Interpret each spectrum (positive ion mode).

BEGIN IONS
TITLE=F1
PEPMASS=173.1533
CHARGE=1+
89.0584 15
97.0670 9
101.0581 16 C5H9O2+
103.0743 27 C5H11O2+
153.1285 11
173.1521 100 C10H21O2+ (precursor)
END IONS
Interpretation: Likely formula C10H20O2 ([M+H]+, ion C10H21O2+). Class: Fatty Acyls. RT = 5.5 min.
Possible structures for C10H20O2 [M+H]+ (probability): Methyl nonanoate, CCCCCCCCC(=O)OC (0.24); Capric acid, CCCCCCCCCC(=O)O (0.21); other (0.55)

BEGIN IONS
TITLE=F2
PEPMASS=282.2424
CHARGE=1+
85.1041 9
109.0996 9 C8H13+
113.1330 10 C8H17+
129.0922 8
137.1362 8
139.1109 11 C9H15O+
149.1312 9 C11H17+
165.1263 12 C11H17O+
205.1949 54 C15H25+
206.1995 8
217.1949 13 C16H25+
223.2041 63 C15H27O+
224.2089 11
235.2088 17
241.2157 100 C15H29O2+
242.2164 13
247.2415 9
265.2506 8
END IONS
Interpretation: The ion is C17H32NO2+. RT = 6.9 min

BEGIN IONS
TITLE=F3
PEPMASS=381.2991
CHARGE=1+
95.0847 9 C7H11+
129.1122 8
139.1120 10 C9H15O+
163.1451 8
177.1288 8
177.1683 10
179.1432 9 C12H19O+
191.1712 10
193.1528 9
271.2463 25
272.2583 14
289.2504 100 C20H33O+
290.2571 19
303.1852 9
325.2680 7
363.3364 12
379.3394 9
381.3019 38 C23H41O4+ (precursor)
END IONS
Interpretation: The ion is C23H41O4+. RT = 7.0 min

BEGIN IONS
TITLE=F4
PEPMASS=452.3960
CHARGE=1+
89.0603 18
133.0878 21
169.0880 5
177.1175 9
195.1242 11
196.1222 6
197.2317 6
199.1547 6
239.1500 22
285.2881 5
299.2709 5
391.3453 33
392.3461 9
435.3688 100 C24H51O6+
436.3766 24
437.3016 5
450.3875 9
452.3974 18 C24H54NO6+ (precursor)
END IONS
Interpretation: The ion is C24H54NO6+. RT = 7.4 min

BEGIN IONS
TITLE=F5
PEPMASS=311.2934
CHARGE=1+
81.0696 5 C6H9+
93.0690 6 C7H9+
95.0848 18 C7H11+
97.1008 12 C7H13+
121.1043 5
135.1172 8 C10H15+
137.1339 5
153.1260 5 C10H17O+
163.1493 8
171.1365 9 C10H19O2+
177.1621 5
205.1889 7
247.2411 23 C18H31+
248.2402 8
265.2514 56 C18H33O+
266.2566 10
270.2798 16
311.2928 100 C20H39O2+ (precursor)
END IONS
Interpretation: The ion is C20H39O2+. Class: Fatty Acyls. Possibly formed in the source. RT = 7.7 min

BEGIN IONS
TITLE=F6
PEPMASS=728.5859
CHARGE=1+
89.0587 2
97.1017 2 C7H13+
111.1176 1 C8H15+
113.1323 1 C8H17+
117.0894 1 C6H13O2+
133.0870 17
161.1165 1 C8H17O3+
169.1935 1 C12H25+
177.1125 8
178.1166 1
221.1389 3
283.1791 1
297.3131 2 C20H41O+
341.3382 2 C22H45O2+
667.5319 2 C36H75O10+
711.5649 10 C38H79O11+
712.5624 3
728.5880 100 C38H82NO11+ (precursor)
END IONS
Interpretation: The ion is C38H82NO11+. Class: Organooxygen compounds. RT = 8.5 min

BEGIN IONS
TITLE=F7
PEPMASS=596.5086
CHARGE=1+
89.0585 5
133.0856 14
134.0871 2
141.1654 1
155.1822 2
177.1134 15
221.1366 3
283.1770 2
310.3076 2 C20H40NO+
327.2021 5 C14H31O8+
341.3382 3
385.3694 2
535.4538 3 C30H63O7+
536.4515 2
579.4788 42 C32H67O8+
580.4864 11
581.4861 2
596.5060 100 C32H70NO8+ (precursor)
END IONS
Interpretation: The ion is C32H70NO8+. Class: Organooxygen compounds. RT = 8.5 min

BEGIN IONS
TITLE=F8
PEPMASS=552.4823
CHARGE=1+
89.0596 9
133.0876 19
134.0913 5
177.1142 9
239.1541 3
283.1758 14 C12H27O7+
293.1729 3
299.2733 3
341.3477 8
386.3568 2
491.4300 26 C28H59O6+
492.4349 4
493.4402 3
535.4568 100 C30H63O7+
536.4638 24
537.4680 8
537.5186 2
552.4825 87 C30H66NO7+ (precursor)
END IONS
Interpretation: Likely formula C30H62O7 ([M+NH4]+, ion C30H66NO7+). Class: Organooxygen compounds. RT = 8.6 min.
Possible structures for C30H62O7 [M+NH4]+ (probability): CCCCCCCCCCCCCCCCCCOCCOCCOCCOCCOCCOCCO (0.49); other (0.51)

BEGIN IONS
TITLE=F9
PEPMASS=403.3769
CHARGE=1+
85.0999 4
89.0589 30
97.1008 1
99.1142 2
107.0698 9 C4H11O3+
127.1487 3
133.0862 25
134.0884 2
141.1627 2
151.0958 100 C6H15O4+
152.0984 7
155.1788 2
167.1782 1
169.1944 2
197.2286 1
253.2887 3
341.3522 3
403.3784 63 C24H51O4+ (precursor)
END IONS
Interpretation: The ion is C24H51O4+. Class: Organooxygen compounds. RT = 8.7 min

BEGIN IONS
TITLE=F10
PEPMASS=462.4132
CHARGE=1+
87.0440 3
89.0579 4
97.1000 5 C7H13+
109.0633 3
111.1162 3
133.0858 14
134.0902 3
139.0761 3
151.0967 35 C6H15O4+
152.0967 5
179.1776 3
185.1724 4
221.1528 3
265.1560 3
341.3361 3
403.3783 100 C24H51O4+
404.3813 23
447.4087 3
END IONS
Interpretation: Likely formula C26H52O5 ([M+NH4]+, ion C26H56NO5+). RT = 8.7 min.
Possible structures for C26H52O5 [M+NH4]+ (probability): 2-[2-(2-octadecoxyethoxy)ethoxy]ethyl acetate, CCCCCCCCCCCCCCCCCCOCCOCCOCCOC(C)=O (0.36); other (0.64)

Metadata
Sample origin: Homo sapiens
MS platform: maXis
Preparation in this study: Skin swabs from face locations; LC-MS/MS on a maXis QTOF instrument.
Treatment: Colgate facial cleanser
Material: facial skin swab
Time: day 14, 24 hours after use
Project: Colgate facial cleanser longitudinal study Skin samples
Keywords: Facial cleanser, skin, temporal
